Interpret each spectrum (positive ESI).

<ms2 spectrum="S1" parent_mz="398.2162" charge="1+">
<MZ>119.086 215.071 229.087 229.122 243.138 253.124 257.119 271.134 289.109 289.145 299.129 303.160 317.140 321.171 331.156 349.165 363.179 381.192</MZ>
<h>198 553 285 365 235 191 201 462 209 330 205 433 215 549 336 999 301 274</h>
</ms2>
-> Ion C20H32NO7+, likely [M+NH4]+ of C20H28O7; structure open. Elutes at 297 s.
Fragment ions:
- 119.086 C9H11+
- 215.071 C13H11O3+ (loss of C7H21NO4)
- 253.124 C17H17O2+ (loss of C3H15NO5)
- 271.134 C17H19O3+ (loss of C3H13NO4)
- 289.145 C17H21O4+ (loss of C3H11NO3)
- 299.129 C18H19O4+ (loss of C2H13NO3)
- 303.160 C18H23O4+ (loss of C2H9NO3)
- 317.140 C18H21O5+ (loss of C2H11NO2)
- 321.171 C18H25O5+ (loss of C2H7NO2)
- 331.156 C19H23O5+ (loss of CH9NO2)
- 349.165 C19H25O6+ (loss of CH7NO)
- 381.192 C20H29O7+ (loss of NH3)

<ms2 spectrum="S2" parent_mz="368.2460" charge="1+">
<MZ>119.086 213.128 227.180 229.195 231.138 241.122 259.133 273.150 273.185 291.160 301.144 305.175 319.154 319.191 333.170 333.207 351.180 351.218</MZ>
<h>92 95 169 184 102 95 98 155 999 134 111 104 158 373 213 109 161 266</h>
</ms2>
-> Ion C20H34NO5+, likely [M+NH4]+ of C20H30O5; structure open. Elutes at 297 s.
Fragment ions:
- 119.086 C9H11+
- 227.180 C17H23+ (loss of C3H11NO5)
- 229.195 C17H25+ (loss of C3H9NO5)
- 273.150 C17H21O3+ (loss of C3H13NO2)
- 273.185 C18H25O2+ (loss of C2H9NO3)
- 291.160 C17H23O4+ (loss of C3H11NO)
- 305.175 C18H25O4+ (loss of C2H9NO)
- 319.191 C19H27O4+ (loss of CH7NO)
- 333.207 C20H29O4+ (loss of H2O + NH3)
- 351.218 C20H31O5+ (loss of NH3)

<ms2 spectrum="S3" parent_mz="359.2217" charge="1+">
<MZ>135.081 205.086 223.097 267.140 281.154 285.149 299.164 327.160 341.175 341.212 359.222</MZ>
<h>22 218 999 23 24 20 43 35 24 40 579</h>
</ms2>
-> Ion formula C22H31O4+; adduct and structure open. Elutes at 298 s.
Fragment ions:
- 205.086 C12H13O3+ (loss of C10H18O)
- 223.097 C12H15O4+ (loss of C10H16)
- 299.164 C19H23O3+ (loss of C3H8O)
- 341.212 C22H29O3+ (loss of H2O)
- 359.222 precursor

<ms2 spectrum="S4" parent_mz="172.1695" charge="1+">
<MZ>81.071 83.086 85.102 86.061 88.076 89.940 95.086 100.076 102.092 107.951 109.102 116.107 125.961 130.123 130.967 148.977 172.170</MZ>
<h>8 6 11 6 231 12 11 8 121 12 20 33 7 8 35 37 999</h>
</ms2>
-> Ion C10H22NO+, likely [M+H]+ of C10H21NO; structure open. Elutes at 299 s.
Fragment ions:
- 85.102 C6H13+ (loss of C4H9NO)
- 88.076 C4H10NO+ (loss of C6H12)
- 95.086 C7H11+ (loss of C3H11NO)
- 102.092 C5H12NO+ (loss of C5H10)
- 109.102 C8H13+ (loss of C2H9NO)
- 116.107 C6H14NO+ (loss of C4H8)
- 172.170 precursor
Ranked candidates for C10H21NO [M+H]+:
- Decanamide, CCCCCCCCCC(N)=O, p=12%
- N,N-Dimethyloctanamide, CCCCCCCC(=O)N(C)C, p=7%
- not listed, p=81%

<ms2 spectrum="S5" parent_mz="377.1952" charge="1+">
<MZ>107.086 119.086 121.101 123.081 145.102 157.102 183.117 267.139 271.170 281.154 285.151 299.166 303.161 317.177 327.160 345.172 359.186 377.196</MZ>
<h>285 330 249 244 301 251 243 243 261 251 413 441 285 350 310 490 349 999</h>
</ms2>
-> Ion formula C21H29O6+; adduct and structure open. Elutes at 301 s.
Fragment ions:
- 107.086 C8H11+
- 119.086 C9H11+
- 121.101 C9H13+
- 123.081 C8H11O+
- 145.102 C11H13+
- 157.102 C12H13+
- 183.117 C14H15+ (loss of C7H14O6)
- 267.139 C18H19O2+ (loss of C3H10O4)
- 271.170 C18H23O2+ (loss of C3H6O4)
- 281.154 C19H21O2+ (loss of C2H8O4)
- 285.151 C18H21O3+ (loss of C3H8O3)
- 299.166 C19H23O3+ (loss of C2H6O3)
- 303.161 C18H23O4+ (loss of C3H6O2)
- 317.177 C19H25O4+ (loss of C2H4O2)
- 327.160 C20H23O4+ (loss of CH6O2)
- 345.172 C20H25O5+ (loss of CH4O)
- 359.186 C21H27O5+ (loss of H2O)
- 377.196 precursor

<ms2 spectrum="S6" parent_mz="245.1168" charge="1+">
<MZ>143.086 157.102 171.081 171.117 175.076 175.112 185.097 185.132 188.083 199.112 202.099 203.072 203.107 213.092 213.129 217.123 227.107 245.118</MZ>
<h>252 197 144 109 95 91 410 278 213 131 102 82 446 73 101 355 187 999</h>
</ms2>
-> Ion formula C15H17O3+; adduct and structure open. Elutes at 301 s.
Fragment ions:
- 143.086 C11H11+ (loss of C4H6O3)
- 157.102 C12H13+ (loss of C3H4O3)
- 171.081 C12H11O+ (loss of C3H6O2)
- 171.117 C13H15+ (loss of C2H2O3)
- 175.076 C11H11O2+ (loss of C4H6O)
- 175.112 C12H15O+ (loss of C3H2O2)
- 185.097 C13H13O+ (loss of C2H4O2)
- 188.083 C12H12O2+•
- 199.112 C14H15O+ (loss of CH2O2)
- 202.099 C13H14O2+•
- 203.072 C12H11O3+ (loss of C3H6)
- 203.107 C13H15O2+ (loss of C2H2O)
- 213.092 C14H13O2+ (loss of CH4O)
- 217.123 C14H17O2+ (loss of CO)
- 227.107 C15H15O2+ (loss of H2O)
- 245.118 precursor

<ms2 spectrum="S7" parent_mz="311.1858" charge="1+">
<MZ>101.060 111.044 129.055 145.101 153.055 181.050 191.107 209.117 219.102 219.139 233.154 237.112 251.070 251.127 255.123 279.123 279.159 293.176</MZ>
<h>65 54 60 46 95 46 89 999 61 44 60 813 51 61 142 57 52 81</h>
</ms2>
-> Ion formula probably C17H27O5+. Elutes at 304 s.
Fragment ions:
- 101.060 C5H9O2+
- 111.044 C6H7O2+
- 129.055 C6H9O3+ (loss of C11H18O2)
- 145.101 C11H13+ (loss of C6H14O5)
- 153.055 C8H9O3+ (loss of C9H18O2)
- 181.050 C9H9O4+ (loss of C8H18O)
- 191.107 C12H15O2+ (loss of C5H12O3)
- 209.117 C12H17O3+ (loss of C5H10O2)
- 219.139 C14H19O2+ (loss of C3H8O3)
- 233.154 C15H21O2+ (loss of C2H6O3)
- 237.112 C13H17O4+ (loss of C4H10O)
- 255.123 C13H19O5+ (loss of C4H8)
- 279.159 C16H23O4+ (loss of CH4O)
- 293.176 C17H25O4+ (loss of H2O)

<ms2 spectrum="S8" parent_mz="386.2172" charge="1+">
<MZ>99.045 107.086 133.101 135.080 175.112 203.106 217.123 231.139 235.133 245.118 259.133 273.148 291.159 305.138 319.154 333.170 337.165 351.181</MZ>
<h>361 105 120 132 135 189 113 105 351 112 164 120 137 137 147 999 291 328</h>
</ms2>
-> Ion C19H32NO7+, likely [M+NH4]+ of C19H28O7; structure open. Elutes at 305 s.
Fragment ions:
- 99.045 C5H7O2+
- 107.086 C8H11+
- 133.101 C10H13+
- 135.080 C9H11O+
- 175.112 C12H15O+
- 203.106 C13H15O2+ (loss of C6H17NO5)
- 235.133 C14H19O3+ (loss of C5H13NO4)
- 259.133 C16H19O3+ (loss of C3H13NO4)
- 291.159 C17H23O4+ (loss of C2H9NO3)
- 305.138 C17H21O5+ (loss of C2H11NO2)
- 319.154 C18H23O5+ (loss of CH9NO2)
- 333.170 C19H25O5+ (loss of 2 H2O + NH3)
- 337.165 C18H25O6+ (loss of CH7NO)
- 351.181 C19H27O6+ (loss of H2O + NH3)

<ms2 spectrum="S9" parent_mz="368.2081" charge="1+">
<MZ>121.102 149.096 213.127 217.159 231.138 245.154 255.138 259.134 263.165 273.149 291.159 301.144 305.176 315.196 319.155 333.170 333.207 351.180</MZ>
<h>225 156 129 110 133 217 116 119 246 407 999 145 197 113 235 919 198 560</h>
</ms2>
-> Ion C19H30NO6+, likely [M+NH4]+ of C19H26O6; structure open. Elutes at 306 s.
Fragment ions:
- 121.102 C9H13+
- 149.096 C10H13O+
- 217.159 C15H21O+ (loss of C4H9NO5)
- 231.138 C15H19O2+ (loss of C4H11NO4)
- 245.154 C16H21O2+ (loss of C3H9NO4)
- 255.138 C17H19O2+ (loss of C2H11NO4)
- 259.134 C16H19O3+ (loss of C3H11NO3)
- 263.165 C16H23O3+ (loss of C3H7NO3)
- 273.149 C17H21O3+ (loss of C2H9NO3)
- 291.159 C17H23O4+ (loss of C2H7NO2)
- 301.144 C18H21O4+ (loss of CH9NO2)
- 305.176 C18H25O4+ (loss of CH5NO2)
- 319.155 C18H23O5+ (loss of CH7NO)
- 333.170 C19H25O5+ (loss of H2O + NH3)
- 351.180 C19H27O6+ (loss of NH3)

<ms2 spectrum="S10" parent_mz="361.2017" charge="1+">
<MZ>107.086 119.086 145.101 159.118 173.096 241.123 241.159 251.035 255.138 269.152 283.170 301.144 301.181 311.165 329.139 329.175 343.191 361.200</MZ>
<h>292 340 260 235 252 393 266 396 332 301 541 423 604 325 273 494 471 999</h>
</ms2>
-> Ion formula C21H29O5+; adduct and structure open. Elutes at 310 s.
Fragment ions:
- 107.086 C8H11+
- 119.086 C9H11+
- 145.101 C11H13+
- 159.118 C12H15+
- 173.096 C12H13O+ (loss of C9H16O4)
- 241.123 C16H17O2+ (loss of C5H12O3)
- 241.159 C17H21O+ (loss of C4H8O4)
- 255.138 C17H19O2+ (loss of C4H10O3)
- 283.170 C19H23O2+ (loss of C2H6O3)
- 301.144 C18H21O4+ (loss of C3H8O)
- 301.181 C19H25O3+ (loss of C2H4O2)
- 311.165 C20H23O3+ (loss of CH6O2)
- 329.175 C20H25O4+ (loss of CH4O)
- 343.191 C21H27O4+ (loss of H2O)
- 361.200 precursor

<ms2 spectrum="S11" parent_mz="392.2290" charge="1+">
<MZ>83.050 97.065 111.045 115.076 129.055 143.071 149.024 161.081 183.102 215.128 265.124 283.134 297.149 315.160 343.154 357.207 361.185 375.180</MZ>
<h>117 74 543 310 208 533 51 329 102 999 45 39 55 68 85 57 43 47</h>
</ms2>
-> Ion C18H34NO8+, likely [M+NH4]+ of C18H30O8; structure open. Elutes at 312 s.
Fragment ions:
- 83.050 C5H7O+
- 97.065 C6H9O+
- 111.045 C6H7O2+
- 115.076 C6H11O2+
- 129.055 C6H9O3+
- 143.071 C7H11O3+
- 149.024 C8H5O3+
- 161.081 C7H13O4+
- 183.102 C10H15O3+
- 215.128 C11H19O4+ (loss of C7H15NO4)
- 361.185 C17H29O8+ (loss of CH5N)
Ranked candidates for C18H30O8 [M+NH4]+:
- COC(=O)CCCCC(=O)OCCCCOC(=O)CCCCC(=O)OC, p=31%
- not listed, p=69%

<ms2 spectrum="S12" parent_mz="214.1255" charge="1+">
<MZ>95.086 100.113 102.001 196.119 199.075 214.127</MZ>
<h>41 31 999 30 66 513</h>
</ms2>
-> Octhilinone, CCCCCCCCn1sccc1=O; C11H19NOS, [M+H]+. No standard was run. Elutes at 312 s.
Fragment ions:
- 95.086 C7H11+ (loss of C4H9NOS)
- 102.001 C3H4NOS+ (loss of C8H16)
- 214.127 precursor
Ranked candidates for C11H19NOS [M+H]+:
- Octhilinone, CCCCCCCCn1sccc1=O, p=94%
- not listed, p=6%

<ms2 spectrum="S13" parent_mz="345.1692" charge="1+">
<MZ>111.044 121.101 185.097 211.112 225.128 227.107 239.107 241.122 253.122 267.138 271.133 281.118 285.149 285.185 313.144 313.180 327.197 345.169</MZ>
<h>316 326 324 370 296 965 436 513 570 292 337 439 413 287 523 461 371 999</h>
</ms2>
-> No annotation. Elutes at 312 s.

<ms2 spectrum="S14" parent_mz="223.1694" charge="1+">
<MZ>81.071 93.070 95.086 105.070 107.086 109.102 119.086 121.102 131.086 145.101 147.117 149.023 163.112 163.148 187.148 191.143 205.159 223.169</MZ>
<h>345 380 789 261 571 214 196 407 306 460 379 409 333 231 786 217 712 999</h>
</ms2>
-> Ion C14H23O2+, likely [M+H]+ of C14H22O2; structure open. Elutes at 313 s.
Fragment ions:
- 81.071 C6H9+ (loss of C8H14O2)
- 93.070 C7H9+ (loss of C7H14O2)
- 95.086 C7H11+ (loss of C7H12O2)
- 105.070 C8H9+ (loss of C6H14O2)
- 107.086 C8H11+ (loss of C6H12O2)
- 109.102 C8H13+ (loss of C6H10O2)
- 119.086 C9H11+ (loss of C5H12O2)
- 121.102 C9H13+ (loss of C5H10O2)
- 145.101 C11H13+ (loss of C3H10O2)
- 147.117 C11H15+ (loss of C3H8O2)
- 163.112 C11H15O+ (loss of C3H8O)
- 163.148 C12H19+ (loss of C2H4O2)
- 187.148 C14H19+ (loss of 2 H2O)
- 191.143 C13H19O+ (loss of CH4O)
- 205.159 C14H21O+ (loss of H2O)
- 223.169 precursor

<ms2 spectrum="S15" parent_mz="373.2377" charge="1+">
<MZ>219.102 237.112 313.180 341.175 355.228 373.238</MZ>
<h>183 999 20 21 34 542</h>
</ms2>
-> Ion formula probably C23H33O4+. Elutes at 315 s.
Fragment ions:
- 219.102 C13H15O3+ (loss of C10H18O)
- 237.112 C13H17O4+ (loss of C10H16)
- 373.238 precursor

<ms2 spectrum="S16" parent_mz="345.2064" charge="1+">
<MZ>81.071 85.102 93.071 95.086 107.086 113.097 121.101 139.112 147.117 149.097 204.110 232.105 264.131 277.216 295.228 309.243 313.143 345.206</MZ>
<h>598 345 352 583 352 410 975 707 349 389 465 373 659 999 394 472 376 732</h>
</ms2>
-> Ion formula C21H29O4+; adduct and structure open. Elutes at 316 s.
Fragment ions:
- 81.071 C6H9+
- 85.102 C6H13+
- 93.071 C7H9+
- 95.086 C7H11+
- 107.086 C8H11+
- 113.097 C7H13O+
- 121.101 C9H13+
- 139.112 C9H15O+
- 147.117 C11H15+ (loss of C10H14O4)
- 149.097 C10H13O+ (loss of C11H16O3)
- 345.206 precursor

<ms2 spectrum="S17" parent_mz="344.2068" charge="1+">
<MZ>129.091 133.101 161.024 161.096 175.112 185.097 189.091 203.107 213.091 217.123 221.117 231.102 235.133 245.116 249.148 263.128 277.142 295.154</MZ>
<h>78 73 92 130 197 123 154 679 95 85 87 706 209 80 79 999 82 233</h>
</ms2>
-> Ion C17H30NO6+, likely [M+NH4]+ of C17H26O6; structure open. Elutes at 316 s.
Fragment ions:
- 129.091 C7H13O2+
- 133.101 C10H13+
- 161.024 C9H5O3+ (loss of C8H25NO3)
- 161.096 C11H13O+ (loss of C6H17NO5)
- 175.112 C12H15O+ (loss of C5H15NO5)
- 185.097 C13H13O+ (loss of C4H17NO5)
- 189.091 C12H13O2+ (loss of C5H17NO4)
- 217.123 C14H17O2+ (loss of C3H13NO4)
- 231.102 C14H15O3+ (loss of C3H15NO3)
- 235.133 C14H19O3+ (loss of C3H11NO3)
- 249.148 C15H21O3+ (loss of C2H9NO3)
- 263.128 C15H19O4+ (loss of C2H11NO2)
- 295.154 C16H23O5+ (loss of CH7NO)

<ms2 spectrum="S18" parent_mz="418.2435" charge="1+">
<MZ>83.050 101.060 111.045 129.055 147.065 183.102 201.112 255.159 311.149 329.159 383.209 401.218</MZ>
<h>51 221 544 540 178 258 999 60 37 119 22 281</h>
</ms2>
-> Tentative: (AA-BD)2 cylic (C20H32O8, [M+NH4]+), O=C1CCCCC(=O)OCCCCOC(=O)CCCCC(=O)OCCCCO1, or a close isomer. Elutes at 316 s.
Fragment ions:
- 83.050 C5H7O+
- 101.060 C5H9O2+
- 111.045 C6H7O2+
- 129.055 C6H9O3+
- 147.065 C6H11O4+
- 183.102 C10H15O3+
- 201.112 C10H17O4+
- 255.159 C14H23O4+ (loss of C6H13NO4)
- 401.218 C20H33O8+ (loss of NH3)

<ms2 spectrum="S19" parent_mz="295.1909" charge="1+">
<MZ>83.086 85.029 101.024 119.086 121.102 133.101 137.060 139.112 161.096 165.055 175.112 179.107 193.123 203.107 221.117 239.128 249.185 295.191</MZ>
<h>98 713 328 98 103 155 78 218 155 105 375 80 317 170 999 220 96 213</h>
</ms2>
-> Ion C17H27O4+, likely [M+H]+ of C17H26O4; structure open. Elutes at 317 s.
Fragment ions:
- 83.086 C6H11+
- 85.029 C4H5O2+
- 101.024 C4H5O3+ (loss of C13H22O)
- 119.086 C9H11+ (loss of C8H16O4)
- 121.102 C9H13+ (loss of C8H14O4)
- 133.101 C10H13+ (loss of C7H14O4)
- 137.060 C8H9O2+ (loss of C9H18O2)
- 139.112 C9H15O+ (loss of C8H12O3)
- 161.096 C11H13O+ (loss of C6H14O3)
- 165.055 C9H9O3+ (loss of C8H18O)
- 175.112 C12H15O+ (loss of C5H12O3)
- 179.107 C11H15O2+ (loss of C6H12O2)
- 193.123 C12H17O2+ (loss of C5H10O2)
- 221.117 C13H17O3+ (loss of C4H10O)
- 239.128 C13H19O4+ (loss of C4H8)
- 249.185 C16H25O2+ (loss of CH2O2)
- 295.191 precursor

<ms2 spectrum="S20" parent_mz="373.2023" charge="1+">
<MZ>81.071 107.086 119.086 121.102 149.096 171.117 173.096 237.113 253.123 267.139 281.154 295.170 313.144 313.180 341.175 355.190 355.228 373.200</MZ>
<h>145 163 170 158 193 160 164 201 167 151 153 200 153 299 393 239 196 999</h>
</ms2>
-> Ion formula C22H29O5+; adduct and structure open. Elutes at 319 s.
Fragment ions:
- 81.071 C6H9+
- 107.086 C8H11+
- 119.086 C9H11+
- 121.102 C9H13+
- 149.096 C10H13O+
- 171.117 C13H15+
- 173.096 C12H13O+
- 237.113 C13H17O4+ (loss of C9H12O)
- 253.123 C17H17O2+ (loss of C5H12O3)
- 267.139 C18H19O2+ (loss of C4H10O3)
- 281.154 C19H21O2+ (loss of C3H8O3)
- 295.170 C20H23O2+ (loss of C2H6O3)
- 313.144 C19H21O4+ (loss of C3H8O)
- 313.180 C20H25O3+ (loss of C2H4O2)
- 341.175 C21H25O4+ (loss of CH4O)
- 373.200 precursor

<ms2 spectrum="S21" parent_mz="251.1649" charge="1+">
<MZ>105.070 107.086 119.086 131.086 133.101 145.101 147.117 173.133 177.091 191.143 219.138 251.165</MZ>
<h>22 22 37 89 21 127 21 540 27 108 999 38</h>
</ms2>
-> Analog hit: Methyl jasmonate | CCC=CCC1C(=O)CCC1CC(=O)OC | [M+H]+ | delta +26.0157 | +C2H2. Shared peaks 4, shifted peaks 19. Likely C15H22O3, observed as [M+H]+. The scaffold is a hypothesis. Elutes at 320 s.
Fragment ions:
- 105.070 C8H9+ (loss of C7H14O3)
- 107.086 C8H11+ (loss of C7H12O3)
- 119.086 C9H11+ (loss of C6H12O3)
- 131.086 C10H11+ (loss of C5H12O3)
- 133.101 C10H13+ (loss of C5H10O3)
- 145.101 C11H13+ (loss of C4H10O3)
- 147.117 C11H15+ (loss of C4H8O3)
- 173.133 C13H17+ (loss of C2H6O3)
- 177.091 C11H13O2+ (loss of C4H10O)
- 191.143 C13H19O+ (loss of C2H4O2)
- 219.138 C14H19O2+ (loss of CH4O)
- 251.165 precursor

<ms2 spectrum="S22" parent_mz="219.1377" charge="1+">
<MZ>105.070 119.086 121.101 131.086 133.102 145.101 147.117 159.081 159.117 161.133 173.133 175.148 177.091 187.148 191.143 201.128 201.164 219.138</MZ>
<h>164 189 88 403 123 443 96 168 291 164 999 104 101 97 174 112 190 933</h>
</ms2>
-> Ion formula C14H19O2+; adduct and structure open. Elutes at 320 s.
Fragment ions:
- 105.070 C8H9+ (loss of C6H10O2)
- 119.086 C9H11+ (loss of C5H8O2)
- 121.101 C9H13+ (loss of C5H6O2)
- 131.086 C10H11+ (loss of C4H8O2)
- 133.102 C10H13+ (loss of C4H6O2)
- 145.101 C11H13+ (loss of C3H6O2)
- 147.117 C11H15+ (loss of C3H4O2)
- 159.081 C11H11O+ (loss of C3H8O)
- 159.117 C12H15+ (loss of C2H4O2)
- 161.133 C12H17+ (loss of C2H2O2)
- 173.133 C13H17+ (loss of CH2O2)
- 175.148 C13H19+ (loss of CO2)
- 177.091 C11H13O2+ (loss of C3H6)
- 191.143 C13H19O+ (loss of CO)
- 201.128 C14H17O+ (loss of H2O)
- 219.138 precursor

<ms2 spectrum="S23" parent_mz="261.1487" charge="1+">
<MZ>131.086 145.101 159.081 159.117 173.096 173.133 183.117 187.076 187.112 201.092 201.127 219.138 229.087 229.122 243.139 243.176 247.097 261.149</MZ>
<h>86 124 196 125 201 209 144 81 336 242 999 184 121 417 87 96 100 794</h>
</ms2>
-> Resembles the [M+H-2H2O]+ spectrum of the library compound (C=C1C(=O)OC2C1CCC(C)C(CCC(=O)O)C2(C)O, m/z 247.1329); the precursor differs by +CH2. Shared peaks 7, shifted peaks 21. Ion formula C16H21O3+. Treat the relationship as a lead only. Elutes at 322 s.
Fragment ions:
- 131.086 C10H11+ (loss of C6H10O3)
- 145.101 C11H13+ (loss of C5H8O3)
- 159.081 C11H11O+ (loss of C5H10O2)
- 159.117 C12H15+ (loss of C4H6O3)
- 173.096 C12H13O+ (loss of C4H8O2)
- 173.133 C13H17+ (loss of C3H4O3)
- 183.117 C14H15+ (loss of C2H6O3)
- 187.076 C12H11O2+ (loss of C4H10O)
- 187.112 C13H15O+ (loss of C3H6O2)
- 201.092 C13H13O2+ (loss of C3H8O)
- 201.127 C14H17O+ (loss of C2H4O2)
- 219.138 C14H19O2+ (loss of C2H2O)
- 229.122 C15H17O2+ (loss of CH4O)
- 243.139 C16H19O2+ (loss of H2O)
- 261.149 precursor

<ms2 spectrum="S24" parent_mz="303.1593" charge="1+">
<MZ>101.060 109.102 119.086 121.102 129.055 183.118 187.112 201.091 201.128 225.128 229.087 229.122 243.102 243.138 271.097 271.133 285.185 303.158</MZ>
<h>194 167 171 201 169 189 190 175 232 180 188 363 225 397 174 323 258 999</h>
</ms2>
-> Ion formula C18H23O4+; adduct and structure open. Elutes at 323 s.
Fragment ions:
- 101.060 C5H9O2+
- 109.102 C8H13+ (loss of C10H10O4)
- 119.086 C9H11+ (loss of C9H12O4)
- 121.102 C9H13+ (loss of C9H10O4)
- 129.055 C6H9O3+ (loss of C12H14O)
- 183.118 C14H15+ (loss of C4H8O4)
- 187.112 C13H15O+ (loss of C5H8O3)
- 201.091 C13H13O2+ (loss of C5H10O2)
- 201.128 C14H17O+ (loss of C4H6O3)
- 225.128 C16H17O+ (loss of C2H6O3)
- 229.087 C14H13O3+ (loss of C4H10O)
- 229.122 C15H17O2+ (loss of C3H6O2)
- 243.102 C15H15O3+ (loss of C3H8O)
- 243.138 C16H19O2+ (loss of C2H4O2)
- 271.133 C17H19O3+ (loss of CH4O)
- 303.158 precursor

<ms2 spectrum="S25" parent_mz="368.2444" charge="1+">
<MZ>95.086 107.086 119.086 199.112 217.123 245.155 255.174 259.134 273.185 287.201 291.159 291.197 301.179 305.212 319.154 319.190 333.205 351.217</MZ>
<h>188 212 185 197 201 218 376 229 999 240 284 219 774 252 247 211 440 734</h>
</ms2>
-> Ion C20H34NO5+, likely [M+NH4]+ of C20H30O5; structure open. Elutes at 329 s.
Fragment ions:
- 95.086 C7H11+
- 107.086 C8H11+
- 119.086 C9H11+
- 199.112 C14H15O+ (loss of C6H19NO4)
- 255.174 C18H23O+ (loss of C2H11NO4)
- 273.185 C18H25O2+ (loss of C2H9NO3)
- 287.201 C19H27O2+ (loss of CH7NO3)
- 291.159 C17H23O4+ (loss of C3H11NO)
- 291.197 C18H27O3+ (loss of C2H7NO2)
- 301.179 C19H25O3+ (loss of CH9NO2)
- 305.212 C19H29O3+ (loss of CH5NO2)
- 319.190 C19H27O4+ (loss of CH7NO)
- 351.217 C20H31O5+ (loss of NH3)

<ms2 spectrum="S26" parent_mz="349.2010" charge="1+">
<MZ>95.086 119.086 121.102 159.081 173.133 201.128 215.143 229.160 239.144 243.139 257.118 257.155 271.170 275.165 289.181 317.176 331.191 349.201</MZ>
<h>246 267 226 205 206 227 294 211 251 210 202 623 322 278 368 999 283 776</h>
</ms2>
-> Ion formula C20H29O5+; adduct and structure open. Elutes at 330 s.
Fragment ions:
- 95.086 C7H11+
- 119.086 C9H11+
- 121.102 C9H13+
- 159.081 C11H11O+ (loss of C9H18O4)
- 173.133 C13H17+ (loss of C7H12O5)
- 201.128 C14H17O+ (loss of C6H12O4)
- 215.143 C15H19O+ (loss of C5H10O4)
- 229.160 C16H21O+ (loss of C4H8O4)
- 239.144 C17H19O+ (loss of C3H10O4)
- 243.139 C16H19O2+ (loss of C4H10O3)
- 257.155 C17H21O2+ (loss of C3H8O3)
- 271.170 C18H23O2+ (loss of C2H6O3)
- 275.165 C17H23O3+ (loss of C3H6O2)
- 289.181 C18H25O3+ (loss of C2H4O2)
- 317.176 C19H25O4+ (loss of CH4O)
- 331.191 C20H27O4+ (loss of H2O)
- 349.201 precursor

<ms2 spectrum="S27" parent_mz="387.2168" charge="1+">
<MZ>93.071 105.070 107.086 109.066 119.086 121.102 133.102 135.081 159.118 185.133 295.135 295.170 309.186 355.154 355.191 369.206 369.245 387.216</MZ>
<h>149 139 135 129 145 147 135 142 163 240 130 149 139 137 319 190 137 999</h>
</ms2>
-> Ion formula C23H31O5+; adduct and structure open. Elutes at 332 s.
Fragment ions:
- 93.071 C7H9+
- 105.070 C8H9+
- 107.086 C8H11+
- 109.066 C7H9O+
- 119.086 C9H11+
- 121.102 C9H13+
- 133.102 C10H13+
- 135.081 C9H11O+
- 159.118 C12H15+
- 185.133 C14H17+
- 295.170 C20H23O2+ (loss of C3H8O3)
- 309.186 C21H25O2+ (loss of C2H6O3)
- 355.191 C22H27O4+ (loss of CH4O)
- 369.206 C23H29O4+ (loss of H2O)
- 387.216 precursor

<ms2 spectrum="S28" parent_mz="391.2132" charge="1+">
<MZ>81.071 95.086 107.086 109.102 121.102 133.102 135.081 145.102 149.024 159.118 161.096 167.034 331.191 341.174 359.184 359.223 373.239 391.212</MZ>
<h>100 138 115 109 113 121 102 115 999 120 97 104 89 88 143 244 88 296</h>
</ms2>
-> Ion formula C22H31O6+; adduct and structure open. Elutes at 334 s.
Fragment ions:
- 81.071 C6H9+
- 95.086 C7H11+
- 107.086 C8H11+
- 109.102 C8H13+
- 121.102 C9H13+
- 133.102 C10H13+
- 135.081 C9H11O+
- 145.102 C11H13+
- 149.024 C8H5O3+
- 159.118 C12H15+
- 161.096 C11H13O+
- 167.034 C8H7O4+
- 331.191 C20H27O4+ (loss of C2H4O2)
- 341.174 C21H25O4+ (loss of CH6O2)
- 391.212 precursor

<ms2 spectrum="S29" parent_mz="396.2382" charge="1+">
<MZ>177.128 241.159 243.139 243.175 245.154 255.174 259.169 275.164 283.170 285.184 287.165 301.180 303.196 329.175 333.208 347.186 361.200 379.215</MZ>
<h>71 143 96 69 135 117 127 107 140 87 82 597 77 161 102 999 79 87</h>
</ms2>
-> Ion C21H34NO6+, likely [M+NH4]+ of C21H30O6; structure open. Elutes at 334 s.
Fragment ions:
- 177.128 C12H17O+
- 243.175 C17H23O+ (loss of C4H11NO5)
- 245.154 C16H21O2+ (loss of C5H13NO4)
- 259.169 C17H23O2+ (loss of C4H11NO4)
- 275.164 C17H23O3+ (loss of C4H11NO3)
- 283.170 C19H23O2+ (loss of C2H11NO4)
- 287.165 C18H23O3+ (loss of C3H11NO3)
- 301.180 C19H25O3+ (loss of C2H9NO3)
- 303.196 C19H27O3+ (loss of C2H7NO3)
- 329.175 C20H25O4+ (loss of CH9NO2)
- 333.208 C20H29O4+ (loss of CH5NO2)
- 347.186 C20H27O5+ (loss of CH7NO)
- 361.200 C21H29O5+ (loss of H2O + NH3)
- 379.215 C21H31O6+ (loss of NH3)

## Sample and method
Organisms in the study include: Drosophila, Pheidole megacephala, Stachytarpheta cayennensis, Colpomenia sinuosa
Instrument: Q Exactive
Method: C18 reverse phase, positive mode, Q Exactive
Latitude and longitude as deposited: 21.63 N, 158.04 W
Material: seawater dissolved organic matter
Extract: methanol (100%)
Data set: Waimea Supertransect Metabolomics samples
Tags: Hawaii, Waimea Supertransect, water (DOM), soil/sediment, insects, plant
